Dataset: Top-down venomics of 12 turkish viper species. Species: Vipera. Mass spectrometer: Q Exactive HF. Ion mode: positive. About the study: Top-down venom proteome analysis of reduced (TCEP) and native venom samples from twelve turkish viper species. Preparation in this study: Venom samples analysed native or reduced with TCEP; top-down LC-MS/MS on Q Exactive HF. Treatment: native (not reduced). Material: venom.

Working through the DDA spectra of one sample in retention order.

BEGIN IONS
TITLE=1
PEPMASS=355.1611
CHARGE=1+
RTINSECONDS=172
70.0658 15 C4H8N+
84.0450 29 C4H6NO+
91.0579 4
116.0709 100 C5H10NO2+
117.0743 5
129.0661 33 C5H9N2O2+
195.0766 8 C9H11N2O3+ loss of C6H12N2O3
212.1031 9 C9H14N3O3+ loss of C6H9NO3
227.1028 9 C10H15N2O4+ loss of C5H8N2O2
240.0980 10 C10H14N3O4+ loss of C5H9NO2
END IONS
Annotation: Likely formula C15H22N4O6 ([M+H]+, ion C15H23N4O6+). Likely class: Polypeptides.
Candidates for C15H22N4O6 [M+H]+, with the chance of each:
NC(=O)CCC(NC(=O)C1CCC(=O)N1)C(=O)N1CCCC1C(=O)O (in silico) 22%
something else 78%

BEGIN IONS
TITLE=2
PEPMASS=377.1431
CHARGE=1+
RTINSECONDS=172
123.0532 3
138.0527 4
234.0850 23 C9H13N3NaO3+ loss of C6H9NO3
249.0847 4 C10H14N2NaO4+ loss of C5H8N2O2
262.0799 28 C10H13N3NaO4+ loss of C5H9NO2
263.0640 6 C10H12N2NaO5+ loss of C5H10N2O
280.0905 100 C10H15N3NaO5+ loss of C5H7NO
281.0939 9
360.1167 5 C15H19N3NaO6+ loss of NH3
377.1432 67 precursor
END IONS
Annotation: Likely formula C15H22N4O6 ([M+Na]+, ion C15H22N4NaO6+).
Candidates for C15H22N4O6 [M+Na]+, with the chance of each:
NC(=O)CCC(NC(=O)C1CCC(=O)N1)C(=O)N1CCCC1C(=O)O (in silico) 19%
something else 81%

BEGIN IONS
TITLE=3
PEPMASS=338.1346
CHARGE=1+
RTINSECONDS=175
70.0658 11 C4H8N+
84.0450 28 C4H6NO+
116.0709 57 C5H10NO2+
181.0973 9 C9H13N2O2+ loss of C6H7NO4
209.0922 11 C10H13N2O3+ loss of C5H7NO3
227.1027 100 C10H15N2O4+ loss of C5H5NO2
228.1061 9
338.1347 3 precursor
END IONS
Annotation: Ion formula C15H20N3O6+; adduct and structure open.

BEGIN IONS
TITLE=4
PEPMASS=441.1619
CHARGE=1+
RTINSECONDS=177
70.0658 17 C4H8N+
88.0399 13 C3H6NO2+
129.1025 10 C6H13N2O+
130.0500 16 C5H8NO3+
136.0759 62 C8H10NO+
157.0609 7 C6H9N2O3+
165.0548 19 C9H9O3+
175.0715 44 C6H11N2O4+
182.0813 100 C9H12NO3+
183.0847 6
185.0558 67 C7H9N2O4+
193.0973 49 C10H13N2O2+
203.0663 10 C7H11N2O5+
213.1235 48 C10H17N2O3+
219.0601 11
239.1027 51 C11H15N2O4+
242.0772 21 C9H12N3O5+ loss of C9H13NO4
306.1085 6 C14H16N3O5+ loss of C4H9NO4
END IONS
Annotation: Likely formula C18H24N4O9 ([M+H]+, ion C18H25N4O9+). Likely class: Polypeptides.

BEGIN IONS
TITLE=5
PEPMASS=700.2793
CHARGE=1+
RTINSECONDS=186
70.0658 24 C4H8N+
87.0559 5 C3H7N2O+
116.0710 14 C5H10NO2+
213.1236 100 C10H17N2O3+
214.1270 4
217.0821 6 C8H13N2O5+
217.9256 7
217.9581 4
217.9594 3
226.0824 4 C9H12N3O4+
244.0930 4 C9H14N3O5+
245.0770 8 C9H13N2O6+
359.1198 4
END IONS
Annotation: Ion formula C28H42N7O14+; adduct and structure open. Likely class: Polypeptides.

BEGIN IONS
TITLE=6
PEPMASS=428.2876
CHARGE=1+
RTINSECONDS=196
70.0658 33 C4H8N+
84.0814 13 C5H10N+
86.0970 9 C5H12N+
91.0579 6
101.1078 6 C5H13N2+
129.1025 20 C6H13N2O+
130.0654 4 C9H8N+
147.1130 19 C6H15N2O2+
157.1338 19 C8H17N2O+
167.0556 4
175.0867 4
185.1287 4
213.1236 4 C10H17N2O3+
226.1552 18 C11H20N3O2+
244.1658 100 C11H22N3O3+ loss of C9H16N2O2
245.1691 10
359.0286 6
428.2870 10 precursor
END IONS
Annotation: Likely formula C20H37N5O5 ([M+H]+, ion C20H38N5O5+). Likely class: Polypeptides.
Candidates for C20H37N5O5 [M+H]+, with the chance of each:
CC(C)CC(NC(=O)C(C)N)C(=O)N1CCCC1C(=O)NC(CCCCN)C(=O)O (in silico) 4%
CCC(C)C(NC(=O)C(C)N)C(=O)N1CCCC1C(=O)NC(CCCCN)C(=O)O (in silico) 4%
CC(C)CC(N)C(=O)NC(C)C(=O)N1CCCC1C(=O)NC(CCCCN)C(=O)O (in silico) 3%
something else 89%

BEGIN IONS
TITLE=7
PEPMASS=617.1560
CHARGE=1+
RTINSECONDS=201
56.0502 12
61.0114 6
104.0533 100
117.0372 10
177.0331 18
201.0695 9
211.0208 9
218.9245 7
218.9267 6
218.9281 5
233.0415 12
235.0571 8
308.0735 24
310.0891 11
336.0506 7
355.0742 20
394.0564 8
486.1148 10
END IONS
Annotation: No confident match or formula.

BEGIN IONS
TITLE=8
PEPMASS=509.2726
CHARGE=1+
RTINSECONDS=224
70.0658 57 C4H8N+
72.0814 100 C4H10N+
74.0607 10 C3H8NO+
74.0971 10 C4H12N+
110.0716 6 C5H8N3+
126.0551 9 C6H8NO2+
167.1180 9 C9H15N2O+
169.1336 14 C9H17N2O+
195.1130 40 C10H15N2O2+
213.1234 20 C10H17N2O3+
216.0980 35 C8H14N3O4+
219.0666 10
219.0680 23
219.0700 12
266.1864 25 C14H24N3O2+
294.1813 54 C15H24N3O3+
295.1846 6
303.3309 7
END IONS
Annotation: Likely formula C23H36N6O7 ([M+H]+, ion C23H37N6O7+).

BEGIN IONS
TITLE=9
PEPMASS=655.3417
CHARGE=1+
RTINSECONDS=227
70.0658 23 C4H8N+
72.0814 20 C4H10N+
126.0552 8 C6H8NO2+
147.0766 29 C5H11N2O3+
167.1180 6 C9H15N2O+
169.1337 9 C9H17N2O+
195.1130 9 C10H15N2O2+
197.1286 12 C10H17N2O2+
216.0981 26 C8H14N3O4+
246.1450 8 C10H20N3O4+
266.1865 5 C14H24N3O2+
294.1813 21 C15H24N3O3+
295.1847 3
312.1919 4
343.1977 21
423.2238 5
440.2505 100
441.2538 23
END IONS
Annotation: Likely formula C28H46N8O10 ([M+H]+, ion C28H47N8O10+).

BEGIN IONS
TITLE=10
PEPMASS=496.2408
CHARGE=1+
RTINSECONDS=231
70.0658 100 C4H8N+
116.0710 11 C5H10NO2+
127.0869 26 C6H11N2O+
155.0817 55 C7H11N2O2+
199.1079 13 C9H15N2O3+
213.1236 67 C10H17N2O3+
214.1268 4
227.1028 8 C10H15N2O4+
266.1137 3
270.1450 24 C12H20N3O4+
284.1243 8 C12H18N3O5+
303.3293 4
381.1772 4 C17H25N4O6+ loss of C5H9NO2
409.1720 7 C18H25N4O7+ loss of C4H9NO
496.2404 7 precursor
END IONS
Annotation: Likely formula C22H33N5O8 ([M+H]+, ion C22H34N5O8+).
Candidates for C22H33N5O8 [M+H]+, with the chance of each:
O=C(O)CCC(NC(=O)C1CCCN1)C(=O)N1CCCC1C(=O)NCC(=O)N1CCCC1C(=O)O (in silico) 7%
O=C(O)CCC(NC(=O)C1CCCN1)C(=O)NCC(=O)N1CCCC1C(=O)N1CCCC1C(=O)O (in silico) 4%
something else 89%

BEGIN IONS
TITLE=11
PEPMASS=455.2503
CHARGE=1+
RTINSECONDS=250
70.0658 43 C4H8N+
86.0970 4 C5H12N+
116.0709 12 C5H10NO2+
120.0810 9 C8H10N+
129.1024 4
213.1234 100 C10H17N2O3+
214.1268 5
215.1392 8 C10H19N2O3+
303.3300 5
END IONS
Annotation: Likely formula C21H34N4O7 ([M+H]+, ion C21H35N4O7+).

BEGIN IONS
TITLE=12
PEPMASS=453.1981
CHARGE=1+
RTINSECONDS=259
60.0452 4
84.0450 9 C4H6NO+
90.0555 18 C3H8NO2+
102.0554 40 C4H8NO2+
120.0811 100 C8H10N+
121.0845 5
155.0817 5 C7H11N2O2+
162.0915 11 C10H12NO+
189.0872 25 C7H13N2O4+
199.0716 12 C8H11N2O4+
201.0872 77 C8H13N2O4+
207.1131 27 C11H15N2O2+
217.0821 40 C8H13N2O5+
217.0974 32 C12H13N2O2+
219.0977 4 C8H15N2O5+
235.1079 11 C12H15N2O3+
306.1298 5 C11H20N3O7+ loss of C9H9NO
346.1400 5 C17H20N3O5+ loss of C3H9NO3
END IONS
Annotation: Likely formula C20H28N4O8 ([M+H]+, ion C20H29N4O8+).
Candidates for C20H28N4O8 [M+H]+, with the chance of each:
CC(NC(=O)C(CCC(=O)O)NC(=O)C(CO)NC(=O)C(N)Cc1ccccc1)C(=O)O (in silico) 15%
something else 85%

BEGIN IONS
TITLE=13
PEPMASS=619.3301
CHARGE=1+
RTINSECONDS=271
72.0814 23 C4H10N+
86.0970 55 C5H12N+
145.0973 12 C6H13N2O2+
148.0605 33 C5H10NO4+
161.0922 11 C6H13N2O3+
171.0765 8 C7H11N2O3+
173.0922 28 C7H13N2O3+
185.1650 95 C10H21N2O+
189.0871 26 C7H13N2O4+
213.1599 100 C11H21N2O2+
217.0820 24 C8H13N2O5+
235.0926 87 C8H15N2O6+
242.1136 16 C10H16N3O4+
284.1970 25 C14H26N3O3+
300.1191 8 C12H18N3O6+
336.1402 14
385.2445 8
389.1667 14 C15H25N4O8+
END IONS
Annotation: Likely formula C26H46N6O11 ([M+H]+, ion C26H47N6O11+).

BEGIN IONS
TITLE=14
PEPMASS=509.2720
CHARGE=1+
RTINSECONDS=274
70.0658 36 C4H8N+
72.0814 100 C4H10N+
74.0607 10 C3H8NO+
126.0552 15 C6H8NO2+
167.0816 4 C8H11N2O2+
167.1180 12 C9H15N2O+
169.1337 16 C9H17N2O+
195.1130 34 C10H15N2O2+
197.1286 7 C10H17N2O2+
216.0981 23 C8H14N3O4+
217.9543 5
266.1864 20 C14H24N3O2+
268.1293 5 C12H18N3O4+
294.1813 49 C15H24N3O3+
295.1847 8
296.1242 5 C13H18N3O5+
393.1768 4 C18H25N4O6+ loss of C5H12N2O
410.2034 5 C18H28N5O6+ loss of C5H9NO
END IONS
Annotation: Likely formula C23H36N6O7 ([M+H]+, ion C23H37N6O7+).

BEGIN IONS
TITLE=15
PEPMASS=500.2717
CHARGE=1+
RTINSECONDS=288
84.0450 18 C4H6NO+
84.0814 69 C5H10N+
86.0970 18 C5H12N+
101.1078 6 C5H13N2+
102.0554 84 C4H8NO2+
129.1024 98 C6H13N2O+
130.0865 60 C6H12NO2+
147.1129 100 C6H15N2O2+
148.1162 8
197.1286 47 C10H17N2O2+
217.9906 8
222.1238 5 C11H16N3O2+
225.1235 11 C11H17N2O3+
240.1343 25 C11H18N3O3+
258.1449 44 C11H20N3O4+
259.1483 5
276.1555 17 C11H22N3O5+
500.2715 94 precursor
END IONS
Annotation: Likely formula C22H37N5O8 ([M+H]+, ion C22H38N5O8+).

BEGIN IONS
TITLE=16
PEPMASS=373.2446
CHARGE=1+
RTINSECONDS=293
70.0658 35 C4H8N+
72.0814 28 C4H10N+
73.0475 14
74.0971 17 C4H12N+
84.0814 21 C5H10N+
86.0970 100 C5H12N+
91.0579 68
110.0717 24 C5H8N3+
116.0709 10 C5H10NO2+
120.0811 16 C8H10N+
129.1025 36 C6H13N2O+
147.0765 10 C5H11N2O3+
161.0922 22 C6H13N2O3+
185.1650 72 C10H21N2O+ loss of C7H12N2O4
213.1599 28 C11H21N2O2+ loss of C6H12N2O3
286.0094 14
287.0065 13
303.3312 10
END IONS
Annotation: Likely formula C17H32N4O5 ([M+H]+, ion C17H33N4O5+).

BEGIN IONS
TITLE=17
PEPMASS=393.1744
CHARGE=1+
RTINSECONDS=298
70.0658 5 C4H8N+
123.0531 21 C4H8N2NaO+
129.1024 9 C6H13N2O+
151.0479 41 C5H8N2NaO2+
152.0319 40 C5H7NNaO3+
169.0584 74 C5H10N2NaO3+
219.0730 3 C6H11N4O5+ loss of C10H15NaO
219.0743 8 C9H12N2NaO3+ loss of C7H14N2O3
219.0764 4 C11H11N2O3+ loss of C5H15N2NaO3
219.1104 9 C10H16N2NaO2+ loss of C6H10N2O4
246.1215 4 C11H17N3NaO2+ loss of C5H9NO4
247.1054 12 C11H16N2NaO3+ loss of C5H10N2O3
265.1159 16 C11H18N2NaO4+ loss of C5H8N2O2
348.1530 35 C15H23N3NaO5+ loss of CH3NO
349.1562 4
350.1560 4
376.1478 32 C16H23N3NaO6+ loss of NH3
393.1743 100 precursor
END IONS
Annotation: Likely formula C16H26N4O6 ([M+Na]+, ion C16H26N4NaO6+).

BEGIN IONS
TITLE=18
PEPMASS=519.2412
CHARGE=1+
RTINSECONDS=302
60.0451 25 C2H6NO+
70.0658 8 C4H8N+
84.0814 8 C5H10N+
86.0970 10 C5H12N+
87.0559 100 C3H7N2O+
117.0662 11 C4H9N2O2+
145.0609 34 C5H9N2O3+
172.0717 8 C6H10N3O3+
216.0981 11 C8H14N3O4+
217.9537 11
217.9559 8
226.0824 19 C9H12N3O4+
243.1341 16 C11H19N2O4+
244.0929 20 C9H14N3O5+
259.1038 29
351.1664 9
371.1199 9 C14H19N4O8+ loss of C6H16N2O2
388.1463 9 C14H22N5O8+ loss of C6H13NO2
END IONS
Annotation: Likely formula C20H34N6O10 ([M+H]+, ion C20H35N6O10+).

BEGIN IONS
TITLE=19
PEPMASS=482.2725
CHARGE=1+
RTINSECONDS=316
70.0658 12 C4H8N+
72.0814 7 C4H10N+
86.0970 26 C5H12N+
110.0716 25 C5H8N3+
116.0709 5 C5H10NO2+
156.0769 100 C6H10N3O2+
157.0802 7
183.1130 5 C9H15N2O2+
185.1650 23 C10H21N2O+
213.1599 14 C11H21N2O2+
219.0714 4
219.0730 5 C6H11N4O5+
251.1503 8
255.1453 3
269.1609 23 C12H21N4O3+
482.2723 15 precursor
END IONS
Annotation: Likely formula C21H35N7O6 ([M+H]+, ion C21H36N7O6+).

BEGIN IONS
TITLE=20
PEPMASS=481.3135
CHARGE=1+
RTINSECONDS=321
70.0658 4
72.0815 7 C4H10N+
86.0970 22 C5H12N+
110.0717 22 C5H8N3+
156.0769 100 C6H10N3O2+
157.0803 4
185.1650 25 C10H21N2O+
213.1599 18 C11H21N2O2+
251.1504 9 C12H19N4O2+
269.1609 26 C12H21N4O3+
481.3136 4 precursor
END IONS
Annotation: Likely formula C23H40N6O5 ([M+H]+, ion C23H41N6O5+). Likely class: Polypeptides.
